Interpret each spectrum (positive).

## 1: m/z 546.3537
60.080: 7 [C3H10N+]
86.096: 20 [C5H12N+]
87.099: 6
104.106: 84 [C5H14NO+]
105.110: 26
106.111: 4
124.999: 7 [C2H6O4P+]
184.073: 100 [C5H15NO4P+]
185.076: 37
186.077: 23
530.350: 5
Interpretation: [M+H]+ of LPC 20:3, C28H52NO7P (rule-based lipid annotation). RT = 13.2 min

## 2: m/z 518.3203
86.096: 18 [C5H12N+]
104.106: 100 [C5H14NO+]
146.981: 20 [C2H5NaO4P+]
313.273: 12
459.247: 56
518.320: 10 [precursor]
Interpretation: [M+Na]+ of LPC 16:0, C24H50NO7P; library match, given at the level the spectrum supports. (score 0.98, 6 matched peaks). RT = 13.2 min

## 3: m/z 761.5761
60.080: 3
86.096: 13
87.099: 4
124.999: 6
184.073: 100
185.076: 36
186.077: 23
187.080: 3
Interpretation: No confident match or formula. RT = 13.2 min

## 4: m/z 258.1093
60.080: 8 [C3H10N+]
86.096: 19 [C5H12N+]
104.106: 100 [C5H14NO+]
124.999: 26 [C2H6O4P+]
184.073: 14 [C5H15NO4P+ (loss of C3H6O2)]
258.110: 5 [precursor]
Interpretation: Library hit: Glycero-3-phosphocholine; C8H20NO6P; [M+H]+; C[N+](C)(C)CCOP(=O)([O-])OCC(O)CO. RT = 13.3 min

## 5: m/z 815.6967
60.080: 4
86.096: 15 [C5H12N+]
87.099: 3
124.999: 9 [C2H6O4P+]
184.073: 100 [C5H15NO4P+]
185.076: 24
186.077: 9
Interpretation: Lipid: SM 42:1;O2 (C47H95N2O6P, [M+H]+). RT = 13.3 min

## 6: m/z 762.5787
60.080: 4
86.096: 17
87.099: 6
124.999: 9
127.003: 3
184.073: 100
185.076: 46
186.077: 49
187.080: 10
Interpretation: Unassigned. RT = 13.3 min

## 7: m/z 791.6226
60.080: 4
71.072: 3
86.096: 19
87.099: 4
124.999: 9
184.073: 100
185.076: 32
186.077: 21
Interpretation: No confident match or formula. RT = 13.3 min

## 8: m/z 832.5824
86.096: 15 [C5H12N+]
124.999: 9 [C2H6O4P+]
184.073: 100 [C5H15NO4P+]
185.076: 22
186.077: 8
Interpretation: [M+H]+ of PC 40:7, C48H82NO8P (rule-based lipid annotation). RT = 13.3 min

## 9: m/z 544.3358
86.096: 19 [C5H12N+]
104.106: 100 [C5H14NO+]
146.981: 22 [C2H5NaO4P+]
339.288: 9
485.262: 50
544.336: 9 [precursor]
Interpretation: Lipid LPC 18:1 (C26H52NO7P, [M+Na]+), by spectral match. RT = 13.3 min

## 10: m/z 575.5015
55.054: 19 [C4H7+]
57.069: 72 [C4H9+]
67.054: 71 [C5H7+]
69.069: 32 [C5H9+]
71.085: 58 [C5H11+]
81.069: 100 [C6H9+]
83.085: 35 [C6H11+]
85.100: 32 [C6H13+]
93.069: 17 [C7H9+]
95.085: 95 [C7H11+]
97.100: 19 [C7H13+]
109.100: 46 [C8H13+]
123.116: 27 [C9H15+]
575.501: 79 [precursor]
Interpretation: Likely formula C37H68O5 ([M+H-H2O]+, ion C37H67O4+). Likely class: Glycerolipids. RT = 13.3 min

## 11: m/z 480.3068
55.054: 4
62.059: 24 [C2H8NO+]
69.069: 7 [C5H9+]
81.069: 5 [C6H9+]
83.085: 7 [C6H11+]
86.096: 7
95.085: 6 [C7H11+]
97.100: 5 [C7H13+]
104.106: 9
135.116: 4
155.009: 8 [C3H8O5P+]
265.251: 5 [C18H33O+]
308.293: 11 [C20H38NO+]
339.288: 100 [C21H39O3+]
Interpretation: [M+H]+ of LPE 18:1, C23H46NO7P (rule-based lipid annotation). The chain is known only by its carbons and double bonds. RT = 13.4 min

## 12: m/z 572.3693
60.080: 6 [C3H10N+]
86.096: 18 [C5H12N+]
104.106: 72 [C5H14NO+]
124.999: 6 [C2H6O4P+]
184.073: 100 [C5H15NO4P+]
554.359: 3
572.370: 8 [precursor]
Interpretation: Level 3: LPC 22:4 | C30H54NO7P | [M+H]+. The chain is known only by its carbons and double bonds. RT = 13.4 min

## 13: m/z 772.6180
60.080: 5 [C3H10N+]
86.096: 17 [C5H12N+]
124.999: 7 [C2H6O4P+]
139.015: 5 [C3H8O4P+]
184.072: 100 [C5H15NO4P+]
198.088: 33 [C6H17NO4P+]
Interpretation: Lipid: PC O-36:2 (C44H86NO7P, [M+H]+). RT = 13.4 min

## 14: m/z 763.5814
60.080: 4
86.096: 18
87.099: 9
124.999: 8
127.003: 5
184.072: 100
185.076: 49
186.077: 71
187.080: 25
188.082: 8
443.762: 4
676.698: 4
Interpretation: Unknown. RT = 13.4 min

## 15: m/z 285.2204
57.069: 80 [C4H9+]
67.054: 34 [C5H7+]
69.069: 31 [C5H9+]
71.085: 34 [C5H11+]
81.069: 34 [C6H9+]
95.085: 38 [C7H11+]
117.069: 52 [C9H9+]
129.069: 50 [C10H9+]
131.085: 83 [C10H11+]
141.069: 45 [C11H9+]
183.116: 52 [C14H15+]
197.132: 36 [C15H17+ (loss of C5H12O)]
267.210: 63
285.221: 100 [precursor]
Interpretation: The ion is C20H29O+. RT = 13.4 min

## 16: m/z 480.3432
60.081: 10 [C3H10N+]
71.073: 3
86.096: 52 [C5H12N+]
87.099: 13
104.107: 100 [C5H14NO+]
105.110: 25
124.999: 35 [C2H6O4P+]
126.003: 3
181.025: 24 [C5H10O5P+]
182.029: 6
184.073: 47 [C5H15NO4P+]
185.076: 12
240.099: 16
241.102: 8
Interpretation: The ion is C24H51NO6P+. RT = 13.4 min

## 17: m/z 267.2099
55.054: 20 [C4H7+]
57.069: 39 [C4H9+]
67.054: 27 [C5H7+]
69.069: 14 [C5H9+]
81.069: 16 [C6H9+]
129.069: 22 [C10H9+]
131.085: 14 [C10H11+]
141.069: 38 [C11H9+]
155.085: 27 [C12H11+]
169.100: 19 [C13H13+ (loss of C7H14)]
183.116: 49 [C14H15+ (loss of C6H12)]
197.131: 31 [C15H17+ (loss of C5H10)]
225.162: 18 [C17H21+ (loss of C3H6)]
267.210: 100 [precursor]
Interpretation: Level 4: C20H27+. Possibly an in-source product of scan 15. RT = 13.4 min

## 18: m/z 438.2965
84.080: 9 [C5H10N+]
266.283: 100 [C18H36N+]
284.294: 37
364.260: 6
420.286: 11
438.297: 10 [precursor]
Interpretation: [M+H]+ of LPE O-16:1, C21H44NO6P. RT = 13.4 min

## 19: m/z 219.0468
67.054: 10 [C5H7+]
77.038: 21 [C6H5+ phenyl]
79.054: 11 [C6H7+ from *c1ccccc1]
81.069: 10
93.069: 14
95.048: 100 [C6H7O+]
95.085: 10
105.044: 40
107.085: 12
121.100: 14
133.100: 9
141.000: 28 [C6H5O2S+ from *S(=O)(=O)c1ccccc1]
203.142: 33
219.046: 12 [precursor]
Interpretation: Best structure, with high confidence: Diphenylsulfone, O=S(=O)(c1ccccc1)c1ccccc1 (C12H10O2S, [M+H]+). RT = 13.5 min.
Candidates for C12H10O2S [M+H]+, with the chance of each: Diphenylsulfone, O=S(=O)(c1ccccc1)c1ccccc1 (94%) | something else (6%)

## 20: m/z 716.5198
57.069: 30 [C4H9+]
67.054: 31 [C5H7+]
69.069: 16 [C5H9+]
71.085: 22 [C5H11+]
81.069: 42 [C6H9+]
83.085: 18 [C6H11+]
85.100: 17 [C6H13+]
93.069: 12 [C7H9+]
95.085: 42 [C7H11+]
109.100: 22 [C8H13+]
123.116: 16 [C9H15+]
184.072: 11 [C5H15NO4P+]
239.236: 9 [C16H31O+]
575.501: 100 [C37H67O4+]
Interpretation: The ion is C39H75NO8P+. RT = 13.5 min

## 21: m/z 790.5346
86.096: 13 [C5H12N+]
124.999: 7 [C2H6O4P+]
184.073: 100 [C5H15NO4P+]
185.076: 23
186.077: 9
Interpretation: The ion is C45H77NO8P+. RT = 13.5 min

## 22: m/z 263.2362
55.054: 27 [C4H7+]
67.054: 81 [C5H7+]
69.069: 24 [C5H9+]
79.054: 25 [C6H7+]
81.069: 100 [C6H9+]
91.054: 23 [C7H7+]
93.069: 29 [C7H9+]
95.085: 93 [C7H11+]
109.100: 51 [C8H13+]
121.100: 21 [C9H13+]
123.116: 23 [C9H15+]
133.100: 20 [C10H13+]
245.225: 21 [C18H29+ (loss of H2O)]
263.236: 44 [precursor]
Interpretation: The ion is C18H31O+. RT = 13.5 min

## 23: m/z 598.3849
60.080: 6 [C3H10N+]
86.096: 17 [C5H12N+]
104.106: 69 [C5H14NO+]
124.999: 7 [C2H6O4P+]
184.073: 100 [C5H15NO4P+]
598.385: 5 [precursor]
Interpretation: Level 3: LPC 24:5 | C32H56NO7P | [M+H]+. RT = 13.5 min

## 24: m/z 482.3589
60.081: 5 [C3H10N+]
86.096: 13 [C5H12N+]
104.107: 100 [C5H14NO+]
125.000: 7 [C2H6O4P+]
184.073: 17
482.360: 10 [precursor]
Interpretation: C24H52NO6P, seen as [M+H]+: LPC O-16:0. Branching and the place of the chain on the backbone are not determined. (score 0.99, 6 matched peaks). RT = 13.5 min

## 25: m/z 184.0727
60.080: 21 [C3H10N+]
71.072: 14
86.096: 100 [C5H12N+ (loss of H3PO4)]
98.984: 25 [H4O4P+ (loss of C5H11N)]
104.106: 5 [C5H14NO+ (loss of HPO3)]
124.999: 83 [C2H6O4P+ (loss of C3H9N)]
184.073: 59 [precursor]
Interpretation: The ion is C5H15NO4P+. Possibly formed in the source. Possibly an in-source product of scan 21. RT = 13.5 min

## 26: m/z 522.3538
57.069: 3
60.080: 5 [C3H10N+]
86.096: 23 [C5H12N+]
104.106: 100 [C5H14NO+]
124.999: 7 [C2H6O4P+]
184.073: 96 [C5H15NO4P+]
240.099: 6
522.353: 11 [precursor]
Interpretation: Fragments are those of a lysophosphatidylcholine. Mass fits LPC 18:1, C26H52NO7P, as [M+H]+. Double-bond position and branching are not determined. RT = 13.5 min

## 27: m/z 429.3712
136.088: 5
164.083: 47 [C10H12O2+•]
165.091: 100 [C10H13O2+]
166.095: 4
205.122: 13 [C13H17O2+]
Interpretation: The ion is C29H49O2+. Likely class: Prenol lipids. RT = 13.5 min.
Candidates for C29H48O2 [M+H]+, with the chance of each: Cc1c(C)c2c(c(C)c1O)CCC(C)(C=CCC(C)CCCC(C)CCCC(C)C)O2 (26%) | something else (74%)

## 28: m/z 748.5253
67.054: 16 [C5H7+]
79.054: 15 [C6H7+]
81.069: 14 [C6H9+]
86.096: 12 [C5H12N+]
91.053: 16 [C7H7+]
93.069: 15 [C7H9+]
95.085: 16 [C7H11+]
119.085: 11 [C9H11+]
131.085: 9 [C10H11+]
184.073: 100 [C5H15NO4P+]
292.300: 11
359.258: 32 [C26H33N+•]
390.277: 17 [C27H36NO+]
624.571: 11
Interpretation: The ion is C43H75NO7P+. Likely class: Glycerophospholipids. RT = 13.5 min

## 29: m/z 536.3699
60.081: 5 [C3H10N+]
86.096: 15 [C5H12N+]
104.107: 75 [C5H14NO+]
124.999: 5 [C2H6O4P+]
184.073: 100 [C5H15NO4P+]
518.359: 4
536.370: 12 [precursor]
Interpretation: Fragments are those of a lysophosphatidylcholine. Mass fits LPC 19:1, C27H54NO7P, as [M+H]+. RT = 13.6 min

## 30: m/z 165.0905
55.054: 15 [C4H7+]
67.054: 43 [C5H7+ (loss of C5H6O2)]
81.069: 17 [C6H9+ (loss of C4H4O2)]
83.049: 10 [C5H7O+ (loss of C5H6O)]
86.992: 9
91.054: 16 [C7H7+ (loss of C3H6O2)]
105.003: 11
107.048: 11 [C7H7O+ (loss of C3H6O)]
109.100: 29 [C8H13+ (loss of C2O2)]
119.018: 10
119.085: 28 [C9H11+ (loss of CH2O2)]
122.072: 33 [C8H10O+•]
137.095: 65 [C9H13O+ (loss of CO)]
165.090: 100 [precursor]
Interpretation: The ion is C10H13O2+. Possibly formed in the source. Co-elutes with scan 27, which gives this ion as a fragment: possibly formed in the source. RT = 13.6 min

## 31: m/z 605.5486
55.054: 39 [C4H7+]
57.069: 100 [C4H9+]
67.054: 52 [C5H7+]
69.069: 74 [C5H9+]
71.085: 76 [C5H11+]
81.069: 82 [C6H9+]
83.085: 65 [C6H11+]
85.100: 51 [C6H13+]
95.085: 100 [C7H11+]
97.100: 55 [C7H13+]
109.100: 57 [C8H13+]
121.100: 33 [C9H13+]
123.116: 24 [C9H15+]
605.548: 92 [precursor]
Interpretation: The ion is C39H73O4+. RT = 13.6 min

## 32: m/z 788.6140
60.080: 3
86.096: 14 [C5H12N+]
124.999: 8 [C2H6O4P+]
184.073: 100 [C5H15NO4P+]
185.076: 21
186.077: 8
Interpretation: Lipid: PC 36:1 (C44H86NO8P, [M+H]+). RT = 13.6 min

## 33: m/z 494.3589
57.070: 10 [C4H9+]
60.081: 10 [C3H10N+]
86.096: 49 [C5H12N+]
87.099: 15
104.106: 100 [C5H14NO+]
105.110: 22
124.999: 32 [C2H6O4P+]
181.026: 22 [C5H10O5P+]
182.029: 6
184.073: 46 [C5H15NO4P+]
185.076: 9
240.099: 16
241.102: 8
327.077: 6
Interpretation: [M+H]+ of LPC O-17:1, C25H52NO6P. RT = 13.6 min

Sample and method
Sample origin: Homo sapiens
MS platform: Orbitrap Fusion Lumos
Study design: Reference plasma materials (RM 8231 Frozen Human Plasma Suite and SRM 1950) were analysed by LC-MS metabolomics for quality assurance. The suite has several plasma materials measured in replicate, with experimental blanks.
Material: plasma (NIST RM 8231 suite)
Method: C18 HSS T3, positive mode
Group: suite 3 material C
Extract: cold ethanol protein precipitation
Study: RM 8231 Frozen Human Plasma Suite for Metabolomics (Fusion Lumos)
